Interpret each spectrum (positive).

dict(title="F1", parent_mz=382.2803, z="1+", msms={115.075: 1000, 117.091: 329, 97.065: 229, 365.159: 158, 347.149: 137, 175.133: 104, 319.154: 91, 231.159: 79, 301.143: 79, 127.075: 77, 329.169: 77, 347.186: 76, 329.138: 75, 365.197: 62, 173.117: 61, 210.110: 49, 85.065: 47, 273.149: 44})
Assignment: Likely formula C18H36O7 ([M+NH4]+, ion C18H40NO7+). Likely class: Organooxygen compounds. Estimated probability 0.90. Elutes at 391 s.
Annotated peaks: 85.065 C5H9O+; 97.065 C6H9O+; 115.075 C6H11O2+; 117.091 C6H13O2+; 127.075 C7H11O2+; 173.117 C9H17O3+; 175.133 C9H19O3+
Ranked candidates for C18H36O7 [M+NH4]+: CC(O)COC(C)COC(C)COC(C)COC(C)COCC1CO1 (in silico), p=7%; CC(O)COC(C)COCC(C)OCC(C)OCC1COC(C)(C)O1, p=4%; CC(=O)COCC(C)OCC(C)OCC(C)OCC(C)OCC(C)O (in silico), p=3%; none of these, p=86%

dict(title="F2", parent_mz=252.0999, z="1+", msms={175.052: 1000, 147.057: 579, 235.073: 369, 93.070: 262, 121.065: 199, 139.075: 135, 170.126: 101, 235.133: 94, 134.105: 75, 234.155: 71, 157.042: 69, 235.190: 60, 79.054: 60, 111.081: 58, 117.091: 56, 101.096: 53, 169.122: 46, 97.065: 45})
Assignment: Likely formula C10H15ClO4 ([M+NH4]+, ion C10H19ClNO4+). Estimated probability 0.96. Elutes at 394 s.
Annotated peaks: 79.054 C6H7+; 93.070 C7H9+; 97.065 C6H9O+; 101.096 C6H13O+; 111.081 C7H11O+; 117.091 C6H13O2+; 121.065 C8H9O+; 139.075 C8H11O2+; 147.057 C7H12ClO+; 157.042 C8H10ClO+ (C2H9NO3 lost); 169.122 C10H17O2+ (H2ClNO2 lost); 175.052 C8H12ClO2+ (C2H7NO2 lost); 235.073 C10H16ClO4+ (NH3 lost)

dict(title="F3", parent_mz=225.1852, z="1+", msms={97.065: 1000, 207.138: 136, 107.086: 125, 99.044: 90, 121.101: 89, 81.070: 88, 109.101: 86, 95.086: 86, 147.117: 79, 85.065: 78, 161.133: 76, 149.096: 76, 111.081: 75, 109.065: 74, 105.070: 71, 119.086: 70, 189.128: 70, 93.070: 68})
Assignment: Ion formula C14H25O2+; adduct and structure open. Estimated probability 0.97. Elutes at 396 s.
Annotated peaks: 81.070 C6H9+; 85.065 C5H9O+; 93.070 C7H9+; 95.086 C7H11+; 97.065 C6H9O+; 99.044 C5H7O2+; 105.070 C8H9+; 107.086 C8H11+; 109.065 C7H9O+; 109.101 C8H13+; 111.081 C7H11O+; 119.086 C9H11+; 121.101 C9H13+; 147.117 C11H15+ (C3H10O2 lost); 161.133 C12H17+ (C2H8O2 lost)

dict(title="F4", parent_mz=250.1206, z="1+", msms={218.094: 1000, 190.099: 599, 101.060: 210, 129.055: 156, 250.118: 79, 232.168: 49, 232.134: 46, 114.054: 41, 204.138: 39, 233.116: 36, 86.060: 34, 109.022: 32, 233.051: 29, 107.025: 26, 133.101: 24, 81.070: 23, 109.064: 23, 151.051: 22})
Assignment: Likely formula C11H20ClNO3 ([M+H]+, ion C11H21ClNO3+). Estimated probability 0.96. Elutes at 399 s.
Annotated peaks: 101.060 C5H9O2+; 114.054 C5H8NO2+; 129.055 C6H9O3+; 190.099 C9H17ClNO+ (C2H4O2 lost); 218.094 C10H17ClNO2+ (CH4O lost); 250.118 C11H21ClNO3+ precursor

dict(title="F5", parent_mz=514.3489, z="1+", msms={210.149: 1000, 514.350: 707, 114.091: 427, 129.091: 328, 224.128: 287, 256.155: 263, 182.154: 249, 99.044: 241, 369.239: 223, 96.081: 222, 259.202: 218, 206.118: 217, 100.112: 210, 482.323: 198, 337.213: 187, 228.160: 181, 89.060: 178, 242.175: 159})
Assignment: Likely formula C26H47N3O7 ([M+H]+, ion C26H48N3O7+). Estimated probability 0.99. Elutes at 401 s.
Annotated peaks: 96.081 C6H10N+; 99.044 C5H7O2+; 100.112 C6H14N+; 114.091 C6H12NO+; 129.091 C7H13O2+; 182.154 C11H20NO+; 206.118 C12H16NO2+; 210.149 C12H20NO2+; 224.128 C12H18NO3+; 228.160 C12H22NO3+; 242.175 C13H24NO3+; 256.155 C13H22NO4+; 259.202 C13H27N2O3+; 337.213 C18H29N2O4+; 369.239 C19H33N2O5+; 482.323 C25H44N3O6+ (CH4O lost); 514.350 C26H48N3O7+ precursor
Ranked candidates for C26H47N3O7 [M+H]+: COC(=O)CCCCCNC(=O)CCCCCNC(=O)CCCCCNC(=O)CCCCC(=O)OC, p=46%; none of these, p=54%

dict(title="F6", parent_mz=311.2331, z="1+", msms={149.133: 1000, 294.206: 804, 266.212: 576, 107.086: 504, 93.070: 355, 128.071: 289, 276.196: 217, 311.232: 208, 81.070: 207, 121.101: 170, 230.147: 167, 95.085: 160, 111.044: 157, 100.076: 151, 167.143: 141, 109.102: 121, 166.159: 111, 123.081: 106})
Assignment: Best ion formula, uncertain: C17H31N2O3+. Estimated probability 0.84. Elutes at 407 s.
Annotated peaks: 81.070 C6H9+; 93.070 C7H9+; 95.085 C7H11+; 100.076 C5H10NO+; 107.086 C8H11+; 109.102 C8H13+; 111.044 C6H7O2+; 121.101 C9H13+; 123.081 C8H11O+; 128.071 C6H10NO2+; 149.133 C11H17+; 166.159 C11H20N+; 167.143 C11H19O+; 266.212 C16H28NO2+ (CH3NO lost); 276.196 C17H26NO2+ (H2O + NH3 lost); 294.206 C17H28NO3+ (NH3 lost); 311.232 C17H31N2O3+ precursor

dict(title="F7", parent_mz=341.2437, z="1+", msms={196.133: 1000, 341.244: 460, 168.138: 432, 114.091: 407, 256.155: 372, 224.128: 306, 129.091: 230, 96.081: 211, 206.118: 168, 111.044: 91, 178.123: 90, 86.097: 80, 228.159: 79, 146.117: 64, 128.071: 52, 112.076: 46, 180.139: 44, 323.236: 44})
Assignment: Likely formula C18H32N2O4 ([M+H]+, ion C18H33N2O4+). Estimated probability 0.71. Elutes at 408 s.
Annotated peaks: 86.097 C5H12N+; 96.081 C6H10N+; 111.044 C6H7O2+; 112.076 C6H10NO+; 114.091 C6H12NO+; 128.071 C6H10NO2+; 129.091 C7H13O2+; 146.117 C7H16NO2+; 168.138 C10H18NO+; 178.123 C11H16NO+; 180.139 C11H18NO+; 196.133 C11H18NO2+; 224.128 C12H18NO3+; 228.159 C12H22NO3+; 256.155 C13H22NO4+ (C5H11N lost); 341.244 C18H33N2O4+ precursor

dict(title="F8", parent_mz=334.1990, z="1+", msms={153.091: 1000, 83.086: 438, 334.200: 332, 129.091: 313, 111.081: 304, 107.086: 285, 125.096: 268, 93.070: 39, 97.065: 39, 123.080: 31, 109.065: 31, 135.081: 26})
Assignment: Ion formula C17H29NNaO4+; adduct and structure open. This ion alone may not settle the call. Estimated probability 0.98. Elutes at 420 s.
Annotated peaks: 83.086 C6H11+; 107.086 C8H11+; 111.081 C7H11O+; 125.096 C8H13O+; 129.091 C7H13O2+; 153.091 C9H13O2+; 334.200 C17H29NNaO4+ precursor

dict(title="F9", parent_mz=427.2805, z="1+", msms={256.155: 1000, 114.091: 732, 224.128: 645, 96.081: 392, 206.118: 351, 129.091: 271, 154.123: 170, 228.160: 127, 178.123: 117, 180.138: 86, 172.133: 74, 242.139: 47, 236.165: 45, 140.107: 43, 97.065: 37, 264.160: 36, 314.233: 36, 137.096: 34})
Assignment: Likely formula C22H38N2O6 ([M+H]+, ion C22H39N2O6+). Estimated probability 0.96. Elutes at 426 s.
Annotated peaks: 96.081 C6H10N+; 114.091 C6H12NO+; 129.091 C7H13O2+; 140.107 C8H14NO+; 154.123 C9H16NO+; 172.133 C9H18NO2+; 178.123 C11H16NO+; 180.138 C11H18NO+; 206.118 C12H16NO2+; 224.128 C12H18NO3+; 228.160 C12H22NO3+; 236.165 C14H22NO2+; 242.139 C12H20NO4+; 256.155 C13H22NO4+

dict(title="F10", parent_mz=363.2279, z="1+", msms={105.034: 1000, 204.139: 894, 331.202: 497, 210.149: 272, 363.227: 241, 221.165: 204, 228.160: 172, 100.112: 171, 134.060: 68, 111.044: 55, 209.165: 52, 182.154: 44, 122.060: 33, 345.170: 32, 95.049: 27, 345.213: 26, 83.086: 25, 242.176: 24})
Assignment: Likely formula C20H30N2O4 ([M+H]+, ion C20H31N2O4+). Likely class: Benzene and substituted derivatives. Estimated probability 1.00. Elutes at 431 s.
Annotated peaks: 100.112 C6H14N+; 105.034 C7H5O+; 111.044 C6H7O2+; 134.060 C8H8NO+; 182.154 C11H20NO+; 204.139 C13H18NO+; 209.165 C12H21N2O+; 210.149 C12H20NO2+; 221.165 C13H21N2O+; 228.160 C12H22NO3+; 331.202 C19H27N2O3+ (CH4O lost); 363.227 C20H31N2O4+ precursor

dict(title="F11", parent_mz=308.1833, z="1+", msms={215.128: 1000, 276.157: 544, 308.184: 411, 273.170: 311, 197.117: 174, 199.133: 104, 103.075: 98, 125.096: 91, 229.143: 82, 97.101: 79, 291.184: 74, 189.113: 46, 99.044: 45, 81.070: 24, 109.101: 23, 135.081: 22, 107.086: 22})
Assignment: Ion formula C15H27NNaO4+; adduct and structure open. This ion alone may not settle the call. Estimated probability 0.95. Elutes at 432 s.
Annotated peaks: 97.101 C7H13+; 99.044 C5H7O2+; 103.075 C5H11O2+; 125.096 C8H13O+; 189.113 C9H17O4+; 197.117 C11H17O3+; 199.133 C11H19O3+; 215.128 C11H19O4+ (C4H8NNa lost); 229.143 C12H21O4+ (C3H6NNa lost); 276.157 C14H23NNaO3+ (CH4O lost); 308.184 C15H27NNaO4+ precursor

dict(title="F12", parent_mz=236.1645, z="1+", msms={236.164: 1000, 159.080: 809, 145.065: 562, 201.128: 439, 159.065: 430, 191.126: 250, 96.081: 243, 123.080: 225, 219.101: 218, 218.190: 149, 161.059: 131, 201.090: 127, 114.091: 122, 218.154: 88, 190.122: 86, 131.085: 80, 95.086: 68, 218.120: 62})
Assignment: Ion formula C14H22NO2+; adduct and structure open. Estimated probability 0.96. Elutes at 432 s.
Annotated peaks: 95.086 C7H11+; 96.081 C6H10N+; 114.091 C6H12NO+; 123.080 C8H11O+; 131.085 C10H11+; 159.080 C11H11O+ (C3H11NO lost); 190.122 C12H16NO+ (C2H6O lost); 201.128 C14H17O+ (H2O + NH3 lost); 218.154 C14H20NO+ (H2O lost); 236.164 C14H22NO2+ precursor

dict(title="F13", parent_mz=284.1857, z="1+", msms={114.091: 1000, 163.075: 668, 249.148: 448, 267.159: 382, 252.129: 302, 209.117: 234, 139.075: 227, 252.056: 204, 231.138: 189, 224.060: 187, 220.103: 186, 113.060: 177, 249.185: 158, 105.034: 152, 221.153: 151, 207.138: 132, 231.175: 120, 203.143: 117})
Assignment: Ion formula C15H26NO4+; adduct and structure open. Estimated probability 0.97. Elutes at 438 s.
Annotated peaks: 105.034 C7H5O+; 113.060 C6H9O2+; 139.075 C8H11O2+; 203.143 C14H19O+ (CH7NO3 lost); 207.138 C13H19O2+ (C2H7NO2 lost); 209.117 C12H17O3+ (C3H9NO lost); 221.153 C14H21O2+ (CH5NO2 lost); 231.138 C15H19O2+ (2 H2O + NH3 lost); 249.148 C15H21O3+ (H2O + NH3 lost); 267.159 C15H23O4+ (NH3 lost)

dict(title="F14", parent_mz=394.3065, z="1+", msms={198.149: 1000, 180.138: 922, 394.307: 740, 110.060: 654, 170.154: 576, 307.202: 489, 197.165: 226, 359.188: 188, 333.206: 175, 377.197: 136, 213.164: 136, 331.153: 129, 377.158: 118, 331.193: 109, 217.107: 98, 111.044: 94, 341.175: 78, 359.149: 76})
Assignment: Ion formula C22H40N3O3+; adduct and structure open. Estimated probability 0.97. Elutes at 441 s.
Annotated peaks: 110.060 C6H8NO+; 111.044 C6H7O2+; 170.154 C10H20NO+; 180.138 C11H18NO+; 197.165 C11H21N2O+; 198.149 C11H20NO2+; 213.164 C16H21+; 307.202 C17H27N2O3+ (C5H13N lost); 394.307 C22H40N3O3+ precursor

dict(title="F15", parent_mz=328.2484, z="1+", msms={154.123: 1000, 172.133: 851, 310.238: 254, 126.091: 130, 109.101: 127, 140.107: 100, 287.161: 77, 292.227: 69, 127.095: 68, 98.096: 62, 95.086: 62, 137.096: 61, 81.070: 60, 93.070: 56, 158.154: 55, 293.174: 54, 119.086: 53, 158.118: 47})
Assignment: Likely formula C18H33NO4 ([M+H]+, ion C18H34NO4+). Estimated probability 0.84. Elutes at 446 s.
Annotated peaks: 81.070 C6H9+; 93.070 C7H9+; 95.086 C7H11+; 98.096 C6H12N+; 109.101 C8H13+; 119.086 C9H11+; 126.091 C7H12NO+; 137.096 C9H13O+; 140.107 C8H14NO+; 154.123 C9H16NO+; 158.118 C8H16NO2+; 158.154 C9H20NO+; 172.133 C9H18NO2+; 292.227 C18H30NO2+ (2 H2O lost); 310.238 C18H32NO3+ (H2O lost)

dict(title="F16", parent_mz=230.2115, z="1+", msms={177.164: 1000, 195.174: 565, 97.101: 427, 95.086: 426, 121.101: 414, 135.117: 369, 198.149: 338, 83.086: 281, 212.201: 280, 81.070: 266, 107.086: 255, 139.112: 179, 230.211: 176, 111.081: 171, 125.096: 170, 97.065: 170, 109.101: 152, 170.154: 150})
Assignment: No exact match. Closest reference: delta-Tridecalactone, CCCCCCCCC1CCCC(=O)O1 ([M+H]+ 213.1849), shifted by +17.0265 (+H3N). That gives C13H28NO2+. Treat the relationship as a lead only. Elutes at 459 s.
Annotated peaks: 81.070 C6H9+; 83.086 C6H11+; 95.086 C7H11+; 97.101 C7H13+; 107.086 C8H11+; 109.101 C8H13+; 121.101 C9H13+; 125.096 C8H13O+; 135.117 C10H15+ (C3H13NO2 lost); 170.154 C10H20NO+ (C3H8O lost); 177.164 C13H21+ (2 H2O + NH3 lost); 195.174 C13H23O+ (H2O + NH3 lost); 212.201 C13H26NO+ (H2O lost); 230.211 C13H28NO2+ precursor

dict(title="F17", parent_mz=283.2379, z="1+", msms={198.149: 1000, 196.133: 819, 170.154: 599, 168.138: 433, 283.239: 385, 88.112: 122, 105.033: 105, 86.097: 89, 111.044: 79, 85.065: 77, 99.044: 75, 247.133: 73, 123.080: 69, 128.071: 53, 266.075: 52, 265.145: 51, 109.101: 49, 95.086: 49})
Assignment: Ion formula C16H31N2O2+; adduct and structure open. Estimated probability 0.99. Elutes at 460 s.
Annotated peaks: 85.065 C5H9O+; 86.097 C5H12N+; 88.112 C5H14N+; 95.086 C7H11+; 99.044 C5H7O2+; 105.033 C7H5O+; 109.101 C8H13+; 111.044 C6H7O2+; 123.080 C8H11O+; 128.071 C6H10NO2+; 168.138 C10H18NO+; 170.154 C10H20NO+; 196.133 C11H18NO2+ (C5H13N lost); 198.149 C11H20NO2+ (C5H11N lost); 283.239 C16H31N2O2+ precursor

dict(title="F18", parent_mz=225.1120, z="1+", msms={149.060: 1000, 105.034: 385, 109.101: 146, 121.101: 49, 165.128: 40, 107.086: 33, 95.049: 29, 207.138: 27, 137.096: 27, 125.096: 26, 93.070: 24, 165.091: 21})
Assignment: Likely formula C12H16O4 ([M+H]+, ion C12H17O4+). Likely class: Benzene and substituted derivatives. Estimated probability 0.98. Elutes at 461 s.
Annotated peaks: 105.034 C7H5O+; 109.101 C8H13+; 121.101 C9H13+; 149.060 C9H9O2+ (C3H8O2 lost)
Ranked candidates for C12H16O4 [M+H]+: 2-(2-methoxyethoxy)ethyl benzoate, COCCOCCOC(=O)c1ccccc1, p=48%; none of these, p=52%

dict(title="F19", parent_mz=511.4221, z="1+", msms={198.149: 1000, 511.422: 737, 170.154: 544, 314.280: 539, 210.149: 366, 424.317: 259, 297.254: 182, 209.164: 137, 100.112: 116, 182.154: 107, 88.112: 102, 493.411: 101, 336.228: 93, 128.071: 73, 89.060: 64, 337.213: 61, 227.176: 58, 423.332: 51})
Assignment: Likely formula C28H54N4O4 ([M+H]+, ion C28H55N4O4+). Estimated probability 0.97. Elutes at 484 s.
Annotated peaks: 88.112 C5H14N+; 100.112 C6H14N+; 128.071 C6H10NO2+; 170.154 C10H20NO+; 182.154 C11H20NO+; 198.149 C11H20NO2+; 209.164 C12H21N2O+; 210.149 C12H20NO2+; 227.176 C12H23N2O2+; 297.254 C17H33N2O2+; 314.280 C17H36N3O2+; 424.317 C23H42N3O4+ (C5H13N lost); 493.411 C28H53N4O3+ (H2O lost); 511.422 C28H55N4O4+ precursor
Ranked candidates for C28H54N4O4 [M+H]+: CCCCCNC(=O)CCCCC(=O)NCCCCCCNC(=O)CCCCC(=O)NCCCCC (in silico), p=17%; none of these, p=83%

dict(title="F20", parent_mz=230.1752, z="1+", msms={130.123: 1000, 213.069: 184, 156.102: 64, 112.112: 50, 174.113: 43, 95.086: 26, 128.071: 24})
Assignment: [M+H]+, C12H23NO3, CCC(C)OC(=O)N1CCCCC1CCO, Icaridin [level 2]. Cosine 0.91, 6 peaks. Elutes at 490 s.
Annotated peaks: 95.086 C7H11+; 112.112 C7H14N+; 128.071 C6H10NO2+; 130.123 C7H16NO+ from *N1CCCCC1CCO; 156.102 C8H14NO2+ from *C(=O)N1CCCCC1CCO; 174.113 C8H16NO3+ from *OC(=O)N1CCCCC1CCO

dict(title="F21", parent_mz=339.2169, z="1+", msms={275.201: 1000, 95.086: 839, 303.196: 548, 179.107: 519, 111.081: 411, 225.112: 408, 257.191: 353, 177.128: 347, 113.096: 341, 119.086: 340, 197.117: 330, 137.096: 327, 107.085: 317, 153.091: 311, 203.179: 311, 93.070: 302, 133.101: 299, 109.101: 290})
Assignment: Ion formula C19H31O5+; adduct and structure open. Estimated probability 1.00. Elutes at 505 s.
Annotated peaks: 93.070 C7H9+; 95.086 C7H11+; 107.085 C8H11+; 109.101 C8H13+; 111.081 C7H11O+; 113.096 C7H13O+; 119.086 C9H11+; 133.101 C10H13+; 137.096 C9H13O+; 153.091 C9H13O2+; 177.128 C12H17O+; 179.107 C11H15O2+; 197.117 C11H17O3+; 203.179 C15H23+; 225.112 C12H17O4+; 257.191 C18H25O+ (CH6O4 lost); 275.201 C18H27O2+ (CH2O2 + H2O lost); 303.196 C19H27O3+ (2 H2O lost)

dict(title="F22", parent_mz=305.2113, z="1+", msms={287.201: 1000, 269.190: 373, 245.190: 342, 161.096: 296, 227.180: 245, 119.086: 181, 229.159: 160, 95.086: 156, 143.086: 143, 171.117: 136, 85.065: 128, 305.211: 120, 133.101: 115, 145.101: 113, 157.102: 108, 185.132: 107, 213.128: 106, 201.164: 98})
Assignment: Level 3: related to the [M+H-H2O]+ ion of a known compound, CC(CCC(=O)O)C1CCC2C3CC(=O)C4CC(O)CCC4(C)C3CCC12C, with -C5H8 (-68.0626 Da). That gives C19H29O3+. Treat the relationship as a lead only. Elutes at 512 s.
Annotated peaks: 95.086 C7H11+; 119.086 C9H11+; 133.101 C10H13+; 143.086 C11H11+; 145.101 C11H13+; 157.102 C12H13+; 161.096 C11H13O+; 171.117 C13H15+; 185.132 C14H17+; 201.164 C15H21+; 227.180 C17H23+ (C2H6O3 lost); 229.159 C16H21O+ (C3H8O2 lost); 269.190 C19H25O+ (2 H2O lost); 287.201 C19H27O2+ (H2O lost); 305.211 C19H29O3+ precursor

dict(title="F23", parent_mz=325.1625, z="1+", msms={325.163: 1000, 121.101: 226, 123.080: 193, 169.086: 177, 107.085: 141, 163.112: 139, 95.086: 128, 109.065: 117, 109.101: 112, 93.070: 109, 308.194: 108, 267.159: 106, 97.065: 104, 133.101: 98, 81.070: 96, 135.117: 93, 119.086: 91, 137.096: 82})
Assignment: Likely formula C15H26O6 ([M+Na]+, ion C15H26NaO6+). This ion alone may not settle the call. Estimated probability 0.91. Elutes at 526 s.
Annotated peaks: 81.070 C6H9+; 93.070 C7H9+; 95.086 C7H11+; 97.065 C6H9O+; 107.085 C8H11+; 109.065 C7H9O+; 109.101 C8H13+; 119.086 C9H11+; 121.101 C9H13+; 123.080 C8H11O+; 133.101 C10H13+; 135.117 C10H15+; 137.096 C9H13O+; 163.112 C11H15O+; 169.086 C9H13O3+; 267.159 C15H23O4+ (H3NaO2 lost); 325.163 C15H26NaO6+ precursor

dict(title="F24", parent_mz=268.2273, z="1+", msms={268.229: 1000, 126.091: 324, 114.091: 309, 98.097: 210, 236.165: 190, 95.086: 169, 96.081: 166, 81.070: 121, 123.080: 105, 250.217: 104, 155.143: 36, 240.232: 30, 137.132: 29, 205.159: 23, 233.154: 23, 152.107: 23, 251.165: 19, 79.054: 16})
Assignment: Ion formula C16H30NO2+; adduct and structure open. Estimated probability 0.99. Elutes at 538 s.
Annotated peaks: 79.054 C6H7+; 81.070 C6H9+; 95.086 C7H11+; 96.081 C6H10N+; 98.097 C6H12N+; 114.091 C6H12NO+; 123.080 C8H11O+; 126.091 C7H12NO+; 137.132 C10H17+; 152.107 C9H14NO+; 155.143 C10H19O+; 205.159 C14H21O+ (C2H9NO lost); 240.232 C15H30NO+ (CO lost); 250.217 C16H28NO+ (H2O lost); 268.229 C16H30NO2+ precursor

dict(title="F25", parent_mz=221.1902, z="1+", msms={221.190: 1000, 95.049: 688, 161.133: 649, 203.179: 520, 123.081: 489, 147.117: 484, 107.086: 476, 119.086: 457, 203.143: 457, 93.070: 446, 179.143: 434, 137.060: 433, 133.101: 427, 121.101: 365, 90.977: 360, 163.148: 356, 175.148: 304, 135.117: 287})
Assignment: Ion formula C15H25O+; adduct and structure open. Estimated probability 1.00. Elutes at 548 s.
Annotated peaks: 93.070 C7H9+; 95.049 C6H7O+; 107.086 C8H11+; 119.086 C9H11+; 121.101 C9H13+; 123.081 C8H11O+ (C7H14 lost); 133.101 C10H13+ (C5H12O lost); 135.117 C10H15+ (C5H10O lost); 147.117 C11H15+ (C4H10O lost); 161.133 C12H17+ (C3H8O lost); 163.148 C12H19+ (C3H6O lost); 175.148 C13H19+ (C2H6O lost); 179.143 C12H19O+ (C3H6 lost); 203.179 C15H23+ (H2O lost); 221.190 C15H25O+ precursor

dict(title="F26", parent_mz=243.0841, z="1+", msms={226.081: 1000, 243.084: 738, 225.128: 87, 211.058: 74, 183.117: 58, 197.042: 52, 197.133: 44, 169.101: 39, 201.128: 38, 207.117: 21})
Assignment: Ion formula C15H15OS+; adduct and structure open. Estimated probability 0.93. Elutes at 558 s.
Annotated peaks: 183.117 C14H15+ (COS lost); 197.042 C13H9S+ (C2H6O lost); 211.058 C14H11S+ (CH4O lost); 226.081 C15H14S+•; 243.084 C15H15OS+ precursor

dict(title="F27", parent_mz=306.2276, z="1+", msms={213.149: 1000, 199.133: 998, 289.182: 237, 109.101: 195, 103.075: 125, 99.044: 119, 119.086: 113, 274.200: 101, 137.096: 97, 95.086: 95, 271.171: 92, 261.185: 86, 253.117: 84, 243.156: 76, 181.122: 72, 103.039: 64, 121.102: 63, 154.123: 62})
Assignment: Ion formula C15H32NO5+; adduct and structure open. This ion alone may not settle the call. Estimated probability 0.93. Elutes at 563 s.
Annotated peaks: 95.086 C7H11+; 99.044 C5H7O2+; 103.039 C4H7O3+; 103.075 C5H11O2+; 109.101 C8H13+; 119.086 C9H11+; 121.102 C9H13+; 137.096 C9H13O+; 154.123 C9H16NO+; 213.149 C12H21O3+ (C3H11NO2 lost)

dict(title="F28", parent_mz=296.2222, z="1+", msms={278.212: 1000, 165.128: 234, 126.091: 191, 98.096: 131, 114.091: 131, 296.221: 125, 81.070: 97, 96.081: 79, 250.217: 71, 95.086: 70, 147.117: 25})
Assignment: Ion formula C17H30NO3+; adduct and structure open. Estimated probability 1.00. Elutes at 563 s.
Annotated peaks: 81.070 C6H9+; 95.086 C7H11+; 96.081 C6H10N+; 98.096 C6H12N+; 114.091 C6H12NO+; 126.091 C7H12NO+; 165.128 C11H17O+; 250.217 C16H28NO+ (CH2O2 lost); 278.212 C17H28NO2+ (H2O lost); 296.221 C17H30NO3+ precursor

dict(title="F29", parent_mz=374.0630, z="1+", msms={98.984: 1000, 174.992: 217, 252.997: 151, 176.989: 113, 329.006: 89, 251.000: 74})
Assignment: No confident match or formula. Elutes at 566 s.

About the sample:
Source given for the study: environmental samples
Acquired on: Q Exactive
Setting: coral reef
Material: reef water dissolved organic matter
Study: Moorea2021 Diel PearlJam Recharge
Tags: Coral reefs, DOM
Repository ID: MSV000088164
